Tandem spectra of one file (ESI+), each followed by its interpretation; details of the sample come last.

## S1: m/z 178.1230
strong (>30%): 119.0494 [C8H7O+ (loss of C3H9N)] 178.1226 [precursor]
medium (5-30%): 91.0547 [C7H7+ (loss of C4H9NO)] 147.0441 155.9748 174.9849
weak (<5%): 81.0711 84.9610 88.0221 93.0710 97.9928 98.9767 98.9854 102.9492 105.0711 107.0858 [C8H11+ (loss of C3H5NO)] 116.0027 116.9869 119.0869 120.0269 120.0525 121.0648 [C8H9O+ (loss of C3H7N)] 128.9521 132.9594 133.0663 133.1027 135.0805 [C9H11O+ (loss of C2H5N)] 136.0757 143.0031 146.9632 154.9424 156.9763 161.0618 161.0983 162.0554 172.9529
Annotation: The ion is C11H16NO+. RT = 156 s

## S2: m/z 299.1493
strong (>30%): 107.0858 [C8H11+] 129.0546 [C6H9O3+] 135.0805 [C9H11O+]
medium (5-30%): 83.0497 [C5H7O+] 85.0290 [C4H5O2+] 87.0448 [C4H7O2+] 89.0612 99.0452 [C5H7O2+] 111.0443 [C6H7O2+] 133.0872 136.0850 147.0674 165.0776 167.1077 [C10H15O2+] 195.0642 [C10H11O4+] 213.0770 [C10H13O5+ (loss of C5H10O)] 263.1314 283.1800
weak (<5%): 86.0974 89.0987 91.0551 95.0867 103.0399 [C4H7O3+] 105.0709 109.0658 119.0867 [C9H11+] 149.0981
Annotation: C15H23O6+; most likely C15H22O6 as [M+H]+. No structure assigned. RT = 158 s.
Possible structures for C15H22O6 [M+H]+ (probability): Cc1ccc(C2OCC(O)C(C(O)C(O)CO)O2)cc1C, p=0.17 | Cc1ccc(C2OC(CO)C(O)C(C(O)CO)O2)cc1C, p=0.08 | Cc1ccc(C2OCC(O)C(C(O)C(O)CO)O2)c(C)c1, p=0.06 | something else, p=0.69

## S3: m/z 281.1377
strong (>30%): 99.0455 263.1279 [C15H19O4+ (loss of H2O)] 281.1404 [precursor]
medium (5-30%): 81.0712 [C6H9+] 83.0868 [C6H11+] 84.9607 89.0609 [C4H9O2+] 93.0711 [C7H9+] 95.0501 [C6H7O+] 95.0866 [C7H11+] 97.0663 107.0868 [C8H11+] 109.0658 [C7H9O+] 109.1023 [C8H13+] 111.0817 [C7H11O+] 119.0501 [C8H7O+] 119.0865 [C9H11+] 121.0296 [C7H5O2+] 121.1024 125.0611 135.0816 [C9H11O+] 137.1353 145.1022 [C11H13+] 165.0917 [C10H13O2+] 173.1340 175.1119 [C12H15O+] 179.1094 191.1110 204.1669 217.1246 217.9615 235.1352 241.1085 [C12H17O5+ (loss of C3H4)] 247.1337 263.0229
Annotation: The ion is C15H21O5+. RT = 160 s.
Possible structures for C15H20O5 [M+H]+ (probability): CC12CCC(C(=CC(CC(=O)O)C(=O)O)C1=O)C2(C)C, p=0.06 | Phaseic acid, CC(C=CC1(O)C2(C)COC1(C)CC(=O)C2)=CC(=O)O, p=0.04 | something else, p=0.90

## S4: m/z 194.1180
strong (>30%): 135.0441 [C8H7O2+ (loss of C3H9N)] 194.1175 [precursor]
medium (5-30%): 89.0602
weak (<5%): 81.0705 93.0704 95.0861 107.0493 [C7H7O+ (loss of C4H9NO)] 107.0859 109.9588 113.9638 121.1013 131.9743 133.0860 135.0806 135.1167 136.0474 137.0959 138.0661 141.9703 149.0596 149.0960 149.9616 170.9730 172.9522 172.9774 177.1635
Annotation: The ion is C11H16NO2+. RT = 161 s

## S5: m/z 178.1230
strong (>30%): 119.0493 [C8H7O+ (loss of C3H9N)] 178.1225 [precursor]
medium (5-30%): 91.0547 [C7H7+ (loss of C4H9NO)] 147.0440 155.9748 161.0594 174.9849 175.0277
weak (<5%): 84.9608 88.0221 92.0584 93.0712 94.0662 95.0501 97.9924 98.9855 105.0702 [C8H9+ (loss of C3H7NO)] 107.0857 [C8H11+ (loss of C3H5NO)] 109.0655 116.0028 119.0860 [C9H11+ (loss of C2H5NO)] 120.0452 120.0541 121.0664 121.1027 132.9600 133.0650 [C9H9O+ (loss of C2H7N)] 133.1027 135.0819 136.0762 137.0611 137.9655 137.9884 156.9751 161.0973 172.9527
Annotation: The ion is C11H16NO+. RT = 162 s

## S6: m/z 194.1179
strong (>30%): 135.0441 [C8H7O2+ (loss of C3H9N)] 194.1175 [precursor]
medium (5-30%): 113.9639
weak (<5%): 79.0550 89.0603 93.0704 95.0497 107.0493 [C7H7O+ (loss of C4H9NO)] 107.0860 109.9589 131.0855 131.9743 133.0862 135.0802 135.1172 136.0474 137.0960 138.0660 141.9701 142.9785 149.9615 170.9733 172.9523 172.9771 177.0546 177.1276
Annotation: The ion is C11H16NO2+. RT = 167 s

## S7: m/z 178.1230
strong (>30%): 119.0493 [C8H7O+ (loss of C3H9N)] 147.0440 178.1225 [precursor]
medium (5-30%): 91.0547 [C7H7+ (loss of C4H9NO)] 120.0527 155.9746 174.9848
weak (<5%): 84.9609 88.0221 92.0585 93.0710 97.9927 98.9856 105.0712 107.0870 109.0661 116.0030 119.0867 120.0270 121.0652 [C8H9O+ (loss of C3H7N)] 128.9522 131.9759 133.0664 133.1026 135.0822 146.9624 148.0473 151.0770 152.1079 156.9771 161.0595 161.0969 172.9526 175.0280
Annotation: The ion is C11H16NO+. RT = 168 s

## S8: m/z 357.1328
strong (>30%): 137.0597 [C8H9O2+]
medium (5-30%): 138.0634 151.0391 [C8H7O3+] 327.1223 [C19H19O5+ (loss of CH2O)] 357.1317 [precursor]
weak (<5%): 81.0346 89.0607 90.9776 143.0497 [C10H7O+] 152.0433 172.0627 175.0776 189.0934 203.0732 205.0862 [C12H13O3+] 220.9368 328.1306
Annotation: The ion is C20H21O6+. RT = 171 s.
Possible structures (probability): Pluviatilol, COc1cc(C2OCC3C(c4ccc5c(c4)OCO5)OCC23)ccc1O as [M+H]+, p=0.30 | 6-hydroxypinoresinol, COc1cc(C2OCC3C2COC3(O)c2ccc(O)c(OC)c2)ccc1O as [M+H-H2O]+, p=0.22 | 4alpha-hydroxypinoresinol, COc1cc(C2OC(O)C3C(c4ccc(O)c(OC)c4)OCC23)ccc1O as [M+H-H2O]+, p=0.08 | COc1cc(C2OCC3(OC3c3ccc(O)c(OC)c3)C2CO)ccc1O as [M+H-H2O]+, p=0.05 | something else, p=0.35

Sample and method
Study organism: Homo sapiens
Instrument: Q Exactive
Preparation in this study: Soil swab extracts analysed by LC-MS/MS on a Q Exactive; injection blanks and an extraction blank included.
Sample metadata: setting: pine forest; material: soil beneath corpse left hip; time: 0 days since placement; health: pre rupture; treatment: corpse decomposition
Dataset: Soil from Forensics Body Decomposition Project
